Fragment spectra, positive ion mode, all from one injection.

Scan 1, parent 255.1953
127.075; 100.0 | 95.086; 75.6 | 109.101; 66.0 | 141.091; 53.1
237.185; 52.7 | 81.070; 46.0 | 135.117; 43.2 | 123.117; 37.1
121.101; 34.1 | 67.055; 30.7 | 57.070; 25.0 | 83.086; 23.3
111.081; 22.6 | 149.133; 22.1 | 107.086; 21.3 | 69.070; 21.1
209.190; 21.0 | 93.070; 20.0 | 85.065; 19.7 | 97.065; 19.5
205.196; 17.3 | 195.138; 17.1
Level 3: related to the [M+H-H2O]+ ion of 8-hydroxy-8-(3-octyloxiran-2-yl)octanoic acid, CCCCCCCCC1OC1C(O)CCCCCCC(=O)O, with -C3H6 (-42.0470 Da). Ion formula C15H27O3+. The scaffold is a hypothesis. Eluted at 4.0 min.
Fragment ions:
- 237.185: C15H25O2+ loss of H2O
- 209.190: C14H25O+ loss of CH2O2
- 149.133: C11H17+
- 141.091: C8H13O2+
- 135.117: C10H15+
- 123.117: C9H15+
- 121.101: C9H13+
- 111.081: C7H11O+
- 109.101: C8H13+
- 107.086: C8H11+
- 97.065: C6H9O+
- 95.086: C7H11+
- 93.070: C7H9+
- 85.065: C5H9O+
- 83.086: C6H11+
- 81.070: C6H9+
- 69.070: C5H9+
- 67.055: C5H7+
- 57.070: C4H9+

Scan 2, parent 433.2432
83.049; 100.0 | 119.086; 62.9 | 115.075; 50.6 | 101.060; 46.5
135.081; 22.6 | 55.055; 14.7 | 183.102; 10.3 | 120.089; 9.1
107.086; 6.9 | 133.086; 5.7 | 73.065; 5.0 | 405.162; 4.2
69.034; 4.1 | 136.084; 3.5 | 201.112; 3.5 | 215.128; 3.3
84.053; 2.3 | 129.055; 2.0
Ion formula C21H37O9+; adduct and structure open. Eluted at 4.0 min.
Fragment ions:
- 183.102: C10H15O3+
- 135.081: C9H11O+
- 133.086: C6H13O3+
- 119.086: C9H11+
- 115.075: C6H11O2+
- 107.086: C8H11+
- 101.060: C5H9O2+
- 83.049: C5H7O+
- 73.065: C4H9O+
- 69.034: C4H5O+
- 55.055: C4H7+

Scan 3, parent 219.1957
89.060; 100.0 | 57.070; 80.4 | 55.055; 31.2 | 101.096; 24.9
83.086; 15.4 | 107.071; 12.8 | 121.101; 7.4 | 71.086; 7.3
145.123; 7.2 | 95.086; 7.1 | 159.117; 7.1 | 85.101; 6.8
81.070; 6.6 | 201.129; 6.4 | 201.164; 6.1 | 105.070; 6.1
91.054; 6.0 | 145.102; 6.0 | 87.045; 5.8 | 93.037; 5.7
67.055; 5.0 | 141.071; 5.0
C12H27O3+; most likely C12H26O3 as [M+H]+. No structure assigned. Likely class: Organooxygen compounds. Eluted at 4.1 min.
Structure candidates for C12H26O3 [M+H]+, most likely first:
- 1-[2-(2-butoxyethoxy)ethoxy]butane, CCCCOCCOCCOCCCC, p=0.48
- none of these, p=0.52
Fragment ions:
- 145.123: C8H17O2+ loss of C4H10O
- 121.101: C9H13+ loss of C3H14O3
- 107.071: C4H11O3+
- 101.096: C6H13O+
- 95.086: C7H11+
- 87.045: C4H7O2+
- 85.101: C6H13+
- 83.086: C6H11+
- 81.070: C6H9+
- 71.086: C5H11+
- 67.055: C5H7+
- 57.070: C4H9+
- 55.055: C4H7+

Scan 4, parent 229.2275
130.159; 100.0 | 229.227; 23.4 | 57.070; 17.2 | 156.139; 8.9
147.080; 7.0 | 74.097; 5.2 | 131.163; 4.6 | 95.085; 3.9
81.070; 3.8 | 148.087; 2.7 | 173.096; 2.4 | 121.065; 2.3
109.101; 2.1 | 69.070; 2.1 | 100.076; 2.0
C13H29N2O+; most likely C13H28N2O as [M+H]+. No structure assigned. Eluted at 4.1 min.
Structure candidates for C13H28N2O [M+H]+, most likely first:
- 1,1,3-tributylurea, CCCCNC(=O)N(CCCC)CCCC, p=0.28
- none of these, p=0.72
Fragment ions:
- 229.227: precursor
- 156.139: C9H18NO+ loss of C4H11N
- 130.159: C8H20N+ loss of C5H9NO
- 74.097: C4H12N+
- 57.070: C4H9+

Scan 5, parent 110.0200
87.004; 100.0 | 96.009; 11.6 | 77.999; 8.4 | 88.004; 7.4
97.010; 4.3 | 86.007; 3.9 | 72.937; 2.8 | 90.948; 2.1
Unknown. Eluted at 4.1 min.

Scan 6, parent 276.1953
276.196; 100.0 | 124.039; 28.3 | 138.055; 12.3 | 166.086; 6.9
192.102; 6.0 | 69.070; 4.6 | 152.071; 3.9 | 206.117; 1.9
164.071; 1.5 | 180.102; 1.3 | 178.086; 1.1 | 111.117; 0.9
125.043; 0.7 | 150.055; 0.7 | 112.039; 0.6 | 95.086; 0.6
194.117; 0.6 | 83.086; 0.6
C17H26NO2+; most likely C17H25NO2 as [M+H]+. No structure assigned. Eluted at 4.3 min.
Structure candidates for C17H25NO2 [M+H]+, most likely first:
- CCC1Oc2cc[nH]c(=O)c2C2C(C)CC(C)CC12C, p=0.20
- CC1CC(C)C2c3c(ccn(O)c3=O)CC(C)C2(C)C1, p=0.09
- none of these, p=0.71
Fragment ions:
- 276.196: precursor
- 206.117: C12H16NO2+ loss of C5H10
- 192.102: C11H14NO2+ loss of C6H12
- 180.102: C10H14NO2+ loss of C7H12
- 166.086: C9H12NO2+
- 164.071: C9H10NO2+
- 152.071: C8H10NO2+
- 138.055: C7H8NO2+
- 124.039: C6H6NO2+
- 69.070: C5H9+

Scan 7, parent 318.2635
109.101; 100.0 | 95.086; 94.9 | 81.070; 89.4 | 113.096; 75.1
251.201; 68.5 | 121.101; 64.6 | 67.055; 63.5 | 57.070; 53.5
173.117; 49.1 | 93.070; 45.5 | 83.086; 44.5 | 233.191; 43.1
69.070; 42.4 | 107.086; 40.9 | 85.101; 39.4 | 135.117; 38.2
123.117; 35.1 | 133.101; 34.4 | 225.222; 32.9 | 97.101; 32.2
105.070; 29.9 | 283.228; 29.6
C17H36NO4+; most likely C17H32O4 as [M+NH4]+. No structure assigned. Eluted at 4.3 min.
Fragment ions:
- 283.228: C17H31O3+ loss of H2O + NH3
- 251.201: C16H27O2+ loss of CH9NO2
- 233.191: C16H25O+ loss of CH11NO3
- 225.222: C15H29O+ loss of C2H7NO3
- 173.117: C9H17O3+
- 135.117: C10H15+
- 133.101: C10H13+
- 123.117: C9H15+
- 121.101: C9H13+
- 113.096: C7H13O+
- 109.101: C8H13+
- 107.086: C8H11+
- 105.070: C8H9+
- 97.101: C7H13+
- 95.086: C7H11+
- 93.070: C7H9+
- 85.101: C6H13+
- 83.086: C6H11+
- 81.070: C6H9+
- 69.070: C5H9+
- 67.055: C5H7+
- 57.070: C4H9+

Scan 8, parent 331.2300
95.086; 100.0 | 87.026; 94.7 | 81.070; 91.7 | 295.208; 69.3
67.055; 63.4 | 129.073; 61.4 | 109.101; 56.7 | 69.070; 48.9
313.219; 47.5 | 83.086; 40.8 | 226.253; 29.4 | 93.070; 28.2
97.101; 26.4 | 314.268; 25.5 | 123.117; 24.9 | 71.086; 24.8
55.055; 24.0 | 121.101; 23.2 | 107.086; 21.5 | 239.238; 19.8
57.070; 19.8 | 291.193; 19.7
Level 3: related to FA 18:1;O2, with +S -O (+15.9772 Da). So [M+H]+ of C18H34O3S. The formula is firmer than the structure. Eluted at 4.3 min.
Fragment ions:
- 295.208: C18H31OS+ loss of 2 H2O
- 123.117: C9H15+
- 121.101: C9H13+
- 109.101: C8H13+
- 107.086: C8H11+
- 97.101: C7H13+
- 95.086: C7H11+
- 93.070: C7H9+
- 87.026: C4H7S+
- 83.086: C6H11+
- 81.070: C6H9+
- 71.086: C5H11+
- 69.070: C5H9+
- 67.055: C5H7+
- 57.070: C4H9+
- 55.055: C4H7+

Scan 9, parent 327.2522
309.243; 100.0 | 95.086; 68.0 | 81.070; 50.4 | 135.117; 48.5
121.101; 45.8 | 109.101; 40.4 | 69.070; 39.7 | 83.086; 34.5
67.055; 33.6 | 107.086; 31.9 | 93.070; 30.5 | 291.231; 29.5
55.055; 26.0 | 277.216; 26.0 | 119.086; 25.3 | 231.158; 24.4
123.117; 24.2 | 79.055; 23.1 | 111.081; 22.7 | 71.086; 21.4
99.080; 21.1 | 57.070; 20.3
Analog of FA 18:2;O; mass difference +30.0106, +CH2O. So [M+H]+ of C19H34O4. The formula is firmer than the structure. Eluted at 4.4 min.
Fragment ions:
- 309.243: C19H33O3+ loss of H2O
- 291.231: C19H31O2+ loss of 2 H2O
- 135.117: C10H15+
- 123.117: C9H15+
- 121.101: C9H13+
- 119.086: C9H11+
- 111.081: C7H11O+
- 109.101: C8H13+
- 107.086: C8H11+
- 99.080: C6H11O+
- 95.086: C7H11+
- 93.070: C7H9+
- 83.086: C6H11+
- 81.070: C6H9+
- 79.055: C6H7+
- 71.086: C5H11+
- 69.070: C5H9+
- 67.055: C5H7+
- 57.070: C4H9+
- 55.055: C4H7+

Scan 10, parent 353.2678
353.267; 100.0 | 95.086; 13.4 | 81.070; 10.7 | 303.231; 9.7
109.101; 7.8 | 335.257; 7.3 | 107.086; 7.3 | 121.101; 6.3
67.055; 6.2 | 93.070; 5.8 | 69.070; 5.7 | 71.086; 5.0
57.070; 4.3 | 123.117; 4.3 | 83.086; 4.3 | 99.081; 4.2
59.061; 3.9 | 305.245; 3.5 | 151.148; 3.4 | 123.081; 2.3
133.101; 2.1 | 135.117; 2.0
Level 3: related to the [M+H]+ ion of Isomuronic acid, CC(=O)CCCCCCCCCCCCCC1OC(=O)C(C)=C1C(=O)O, with +H2 -O (-13.9793 Da). Ion C21H37O4+, neutral C21H36O4. The formula is firmer than the structure. Eluted at 4.4 min.
Fragment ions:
- 353.267: precursor
- 335.257: C21H35O3+ loss of H2O
- 303.231: C20H31O2+ loss of CH6O2
- 135.117: C10H15+
- 133.101: C10H13+
- 123.117: C9H15+
- 123.081: C8H11O+
- 121.101: C9H13+
- 109.101: C8H13+
- 107.086: C8H11+
- 95.086: C7H11+
- 93.070: C7H9+
- 83.086: C6H11+
- 81.070: C6H9+
- 71.086: C5H11+
- 69.070: C5H9+
- 67.055: C5H7+
- 57.070: C4H9+

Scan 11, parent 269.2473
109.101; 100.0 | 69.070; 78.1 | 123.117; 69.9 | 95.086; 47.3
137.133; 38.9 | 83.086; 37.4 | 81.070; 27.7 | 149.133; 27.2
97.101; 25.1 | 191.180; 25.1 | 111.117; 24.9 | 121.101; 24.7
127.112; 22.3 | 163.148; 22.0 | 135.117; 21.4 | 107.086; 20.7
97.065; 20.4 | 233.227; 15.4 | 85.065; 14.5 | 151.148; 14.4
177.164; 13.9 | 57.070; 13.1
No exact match. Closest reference: FA 18:1 ([M+H]+ 283.2632), shifted by -14.0157 (-CH2). So [M+H]+ of C17H32O2. Probably one CH2 fewer (demethylated form or lower homolog); the site is not known. The scaffold is a hypothesis. Eluted at 4.6 min.
Fragment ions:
- 233.227: C17H29+ loss of 2 H2O
- 191.180: C14H23+ loss of C3H10O2
- 151.148: C11H19+
- 137.133: C10H17+
- 135.117: C10H15+
- 127.112: C8H15O+
- 123.117: C9H15+
- 121.101: C9H13+
- 111.117: C8H15+
- 109.101: C8H13+
- 107.086: C8H11+
- 97.101: C7H13+
- 97.065: C6H9O+
- 95.086: C7H11+
- 85.065: C5H9O+
- 83.086: C6H11+
- 81.070: C6H9+
- 69.070: C5H9+
- 57.070: C4H9+

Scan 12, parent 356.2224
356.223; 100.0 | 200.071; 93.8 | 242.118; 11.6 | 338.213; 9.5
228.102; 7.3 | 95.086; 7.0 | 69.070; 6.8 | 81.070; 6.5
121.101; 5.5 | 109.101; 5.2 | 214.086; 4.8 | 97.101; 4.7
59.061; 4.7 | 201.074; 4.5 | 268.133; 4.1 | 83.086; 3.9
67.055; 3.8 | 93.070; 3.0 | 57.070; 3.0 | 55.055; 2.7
Ion formula C22H30NO3+; adduct and structure open. Eluted at 4.6 min.
Fragment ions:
- 356.223: precursor
- 338.213: C22H28NO2+ loss of H2O
- 268.133: C17H18NO2+ loss of C5H12O
- 242.118: C15H16NO2+
- 228.102: C14H14NO2+
- 214.086: C13H12NO2+
- 200.071: C12H10NO2+
- 121.101: C9H13+
- 109.101: C8H13+
- 97.101: C7H13+
- 95.086: C7H11+
- 83.086: C6H11+
- 81.070: C6H9+
- 69.070: C5H9+
- 67.055: C5H7+

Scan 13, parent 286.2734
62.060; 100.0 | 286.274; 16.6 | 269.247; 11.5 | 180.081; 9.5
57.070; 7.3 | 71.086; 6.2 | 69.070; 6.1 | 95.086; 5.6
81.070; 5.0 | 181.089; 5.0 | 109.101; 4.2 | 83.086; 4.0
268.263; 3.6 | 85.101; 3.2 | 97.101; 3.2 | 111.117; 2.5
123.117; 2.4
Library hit: Pentadecanoyl Ethanolamide; C17H35NO2; [M+H]+; CCCCCCCCCCCCCCC(=O)NCCO. Lipid shorthand: NAE 15:0. The spectrum does not place double bonds or branches. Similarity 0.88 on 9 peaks. Eluted at 4.7 min.
Fragment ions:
- 286.274: precursor
- 269.247: C17H33O2+ loss of NH3
- 268.263: C17H34NO+ loss of H2O
- 109.101: C8H13+
- 95.086: C7H11+
- 85.101: C6H13+
- 83.086: C6H11+
- 81.070: C6H9+
- 71.086: C5H11+
- 69.070: C5H9+
- 62.060: C2H8NO+
- 57.070: C4H9+

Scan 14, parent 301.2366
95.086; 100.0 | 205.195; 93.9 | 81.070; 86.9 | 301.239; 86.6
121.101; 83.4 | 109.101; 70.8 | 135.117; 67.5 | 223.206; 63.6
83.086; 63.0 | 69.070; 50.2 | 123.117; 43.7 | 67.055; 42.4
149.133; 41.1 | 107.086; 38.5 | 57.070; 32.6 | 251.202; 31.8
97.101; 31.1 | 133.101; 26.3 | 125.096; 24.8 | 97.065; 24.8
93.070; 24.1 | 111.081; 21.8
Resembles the [M+H]+ spectrum of MG 16:1 (m/z 329.2686); the precursor differs by -C2H4. Formula C17H32O4, [M+H]+. Suggests C2H4 fewer (chain two carbons shorter). The scaffold is a hypothesis. Eluted at 4.8 min.
Fragment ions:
- 301.239: precursor
- 149.133: C11H17+
- 135.117: C10H15+
- 133.101: C10H13+
- 125.096: C8H13O+
- 123.117: C9H15+
- 121.101: C9H13+
- 111.081: C7H11O+
- 109.101: C8H13+
- 107.086: C8H11+
- 97.101: C7H13+
- 97.065: C6H9O+
- 95.086: C7H11+
- 93.070: C7H9+
- 83.086: C6H11+
- 81.070: C6H9+
- 69.070: C5H9+
- 67.055: C5H7+
- 57.070: C4H9+

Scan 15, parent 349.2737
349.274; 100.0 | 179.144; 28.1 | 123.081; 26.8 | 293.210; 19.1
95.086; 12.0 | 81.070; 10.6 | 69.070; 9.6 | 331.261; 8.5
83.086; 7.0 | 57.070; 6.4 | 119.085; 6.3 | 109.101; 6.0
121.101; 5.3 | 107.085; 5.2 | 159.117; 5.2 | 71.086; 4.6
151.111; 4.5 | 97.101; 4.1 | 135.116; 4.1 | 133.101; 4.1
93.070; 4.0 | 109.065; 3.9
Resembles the [M+H]+ spectrum of FA 18:3 methyl ester (m/z 293.2475); the precursor differs by +C3H4O. That gives C22H36O3 ([M+H]+). The link is tentative. Eluted at 4.8 min.
Fragment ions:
- 349.274: precursor
- 293.210: C18H29O3+ loss of C4H8
- 179.144: C12H19O+
- 159.117: C12H15+
- 151.111: C10H15O+
- 135.116: C10H15+
- 133.101: C10H13+
- 123.081: C8H11O+
- 121.101: C9H13+
- 119.085: C9H11+
- 109.101: C8H13+
- 107.085: C8H11+
- 97.101: C7H13+
- 95.086: C7H11+
- 93.070: C7H9+
- 83.086: C6H11+
- 81.070: C6H9+
- 71.086: C5H11+
- 69.070: C5H9+
- 57.070: C4H9+

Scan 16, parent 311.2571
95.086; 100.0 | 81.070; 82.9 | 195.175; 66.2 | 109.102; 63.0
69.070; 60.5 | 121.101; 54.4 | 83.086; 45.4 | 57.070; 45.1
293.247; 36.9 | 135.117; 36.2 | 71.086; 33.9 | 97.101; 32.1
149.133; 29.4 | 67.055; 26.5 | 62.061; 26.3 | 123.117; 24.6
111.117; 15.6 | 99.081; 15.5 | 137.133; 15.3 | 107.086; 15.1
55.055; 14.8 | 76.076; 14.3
No confident match or formula. Eluted at 5.0 min.

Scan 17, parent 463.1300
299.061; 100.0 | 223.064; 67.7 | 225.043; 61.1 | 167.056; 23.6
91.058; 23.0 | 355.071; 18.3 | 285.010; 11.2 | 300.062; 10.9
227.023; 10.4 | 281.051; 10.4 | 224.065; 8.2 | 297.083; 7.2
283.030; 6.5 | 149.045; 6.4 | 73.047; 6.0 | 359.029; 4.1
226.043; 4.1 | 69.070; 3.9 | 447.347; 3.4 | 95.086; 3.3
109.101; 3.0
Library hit: CC1CN(c2ccc(OC(F)(F)F)cc2)CC(C)N1S(=O)(=O)c1cccc2c1CC(C(=O)O)C2; C23H25F3N2O5S; [M+H-2H2O]+. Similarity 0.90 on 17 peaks. Eluted at 5.2 min.
Fragment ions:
- 359.029: C17H9F2N2O3S+
- 91.058: C4H11S+

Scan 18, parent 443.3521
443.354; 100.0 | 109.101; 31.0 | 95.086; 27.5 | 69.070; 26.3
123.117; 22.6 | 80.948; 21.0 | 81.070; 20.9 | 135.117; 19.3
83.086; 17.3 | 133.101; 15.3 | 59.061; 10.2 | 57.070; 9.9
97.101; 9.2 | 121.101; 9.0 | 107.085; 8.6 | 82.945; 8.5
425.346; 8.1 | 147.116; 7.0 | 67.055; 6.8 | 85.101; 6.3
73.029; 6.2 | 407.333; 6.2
C29H47O3+; most likely C29H46O3 as [M+H]+. No structure assigned. Eluted at 5.3 min.
Fragment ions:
- 443.354: precursor
- 407.333: C29H43O+ loss of 2 H2O
- 147.116: C11H15+
- 135.117: C10H15+
- 133.101: C10H13+
- 123.117: C9H15+
- 121.101: C9H13+
- 109.101: C8H13+
- 107.085: C8H11+
- 97.101: C7H13+
- 95.086: C7H11+
- 85.101: C6H13+
- 83.086: C6H11+
- 81.070: C6H9+
- 73.029: C3H5O2+
- 69.070: C5H9+
- 67.055: C5H7+
- 57.070: C4H9+

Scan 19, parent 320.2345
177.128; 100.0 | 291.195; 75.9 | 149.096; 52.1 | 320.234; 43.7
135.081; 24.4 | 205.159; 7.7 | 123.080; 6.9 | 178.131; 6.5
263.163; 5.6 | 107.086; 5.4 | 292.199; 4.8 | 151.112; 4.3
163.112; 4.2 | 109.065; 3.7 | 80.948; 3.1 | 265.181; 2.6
Not annotated. Eluted at 5.3 min.

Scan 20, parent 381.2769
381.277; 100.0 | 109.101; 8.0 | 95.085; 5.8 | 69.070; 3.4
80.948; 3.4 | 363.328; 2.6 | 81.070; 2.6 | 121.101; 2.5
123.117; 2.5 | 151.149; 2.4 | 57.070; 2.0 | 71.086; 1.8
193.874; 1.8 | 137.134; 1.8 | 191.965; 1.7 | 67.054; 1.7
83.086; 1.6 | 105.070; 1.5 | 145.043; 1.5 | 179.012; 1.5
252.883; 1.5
Ion formula C24H38NaO2+; adduct and structure open. Another ion of the same compound would help confirm this. Eluted at 5.5 min.
Fragment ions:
- 381.277: precursor
- 151.149: C11H19+
- 123.117: C9H15+
- 121.101: C9H13+
- 109.101: C8H13+
- 105.070: C8H9+
- 95.085: C7H11+
- 83.086: C6H11+
- 81.070: C6H9+
- 71.086: C5H11+
- 69.070: C5H9+
- 67.054: C5H7+
- 57.070: C4H9+

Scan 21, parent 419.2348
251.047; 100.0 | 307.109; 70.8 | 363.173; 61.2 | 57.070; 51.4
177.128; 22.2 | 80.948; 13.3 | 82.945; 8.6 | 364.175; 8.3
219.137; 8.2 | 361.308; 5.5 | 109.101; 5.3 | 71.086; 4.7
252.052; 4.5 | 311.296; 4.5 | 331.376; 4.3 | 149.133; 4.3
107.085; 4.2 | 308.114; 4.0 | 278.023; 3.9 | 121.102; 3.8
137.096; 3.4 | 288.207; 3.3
C24H36O4P+; most likely C24H35O4P as [M+H]+. No structure assigned. Likely class: Organic phosphoric acids and derivatives. Eluted at 5.5 min.
Structure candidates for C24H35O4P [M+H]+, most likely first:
- CC(C)(C)c1ccc(OP(=O)(O)Oc2ccccc2C(C)(C)C)c(C(C)(C)C)c1, p=0.22
- CC(C)(C)c1ccc(OP(=O)(O)Oc2ccc(C(C)(C)C)cc2C(C)(C)C)cc1 (in silico), p=0.05
- none of these, p=0.73
Fragment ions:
- 363.173: C20H28O4P+ loss of C4H8
- 307.109: C16H20O4P+
- 251.047: C12H12O4P+
- 177.128: C12H17O+
- 149.133: C11H17+
- 109.101: C8H13+
- 107.085: C8H11+
- 71.086: C5H11+
- 57.070: C4H9+

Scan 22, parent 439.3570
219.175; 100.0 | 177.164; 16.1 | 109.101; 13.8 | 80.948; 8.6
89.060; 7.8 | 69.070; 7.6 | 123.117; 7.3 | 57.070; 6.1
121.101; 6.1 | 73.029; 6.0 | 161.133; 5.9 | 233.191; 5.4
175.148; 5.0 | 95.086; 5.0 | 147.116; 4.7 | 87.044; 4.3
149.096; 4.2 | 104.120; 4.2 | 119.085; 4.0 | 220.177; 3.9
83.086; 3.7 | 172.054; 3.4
Ion formula C30H47O2+; adduct and structure open. Eluted at 5.8 min.
Fragment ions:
- 233.191: C16H25O+
- 219.175: C15H23O+
- 177.164: C13H21+
- 175.148: C13H19+
- 161.133: C12H17+
- 149.096: C10H13O+
- 147.116: C11H15+
- 123.117: C9H15+
- 121.101: C9H13+
- 119.085: C9H11+
- 109.101: C8H13+
- 95.086: C7H11+
- 87.044: C4H7O2+
- 73.029: C3H5O2+
- 69.070: C5H9+
- 57.070: C4H9+

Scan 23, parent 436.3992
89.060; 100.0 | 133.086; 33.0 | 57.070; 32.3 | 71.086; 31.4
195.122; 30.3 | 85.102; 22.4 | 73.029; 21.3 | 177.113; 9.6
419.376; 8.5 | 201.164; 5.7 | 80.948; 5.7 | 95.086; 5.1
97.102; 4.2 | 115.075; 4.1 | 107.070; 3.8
C24H54NO5+; most likely C24H50O5 as [M+NH4]+. No structure assigned. Likely class: Organooxygen compounds. Eluted at 5.9 min.
Structure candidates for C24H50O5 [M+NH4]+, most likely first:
- 2-[2-[2-(2-hexadecoxyethoxy)ethoxy]ethoxy]ethanol, CCCCCCCCCCCCCCCCOCCOCCOCCOCCO, p=0.43
- none of these, p=0.57
Fragment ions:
- 419.376: C24H51O5+ loss of NH3
- 201.164: C15H21+
- 195.122: C8H19O5+
- 115.075: C6H11O2+
- 97.102: C7H13+
- 95.086: C7H11+
- 85.102: C6H13+
- 73.029: C3H5O2+
- 71.086: C5H11+
- 57.070: C4H9+

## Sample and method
Source given for the study: environmental samples
Instrument: Q Exactive
Study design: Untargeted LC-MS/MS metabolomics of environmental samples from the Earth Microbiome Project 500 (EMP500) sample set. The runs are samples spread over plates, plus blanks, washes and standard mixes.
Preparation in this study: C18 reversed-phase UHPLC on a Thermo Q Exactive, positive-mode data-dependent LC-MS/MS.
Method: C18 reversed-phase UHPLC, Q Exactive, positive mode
Data set: EMP 500 Metabolomics
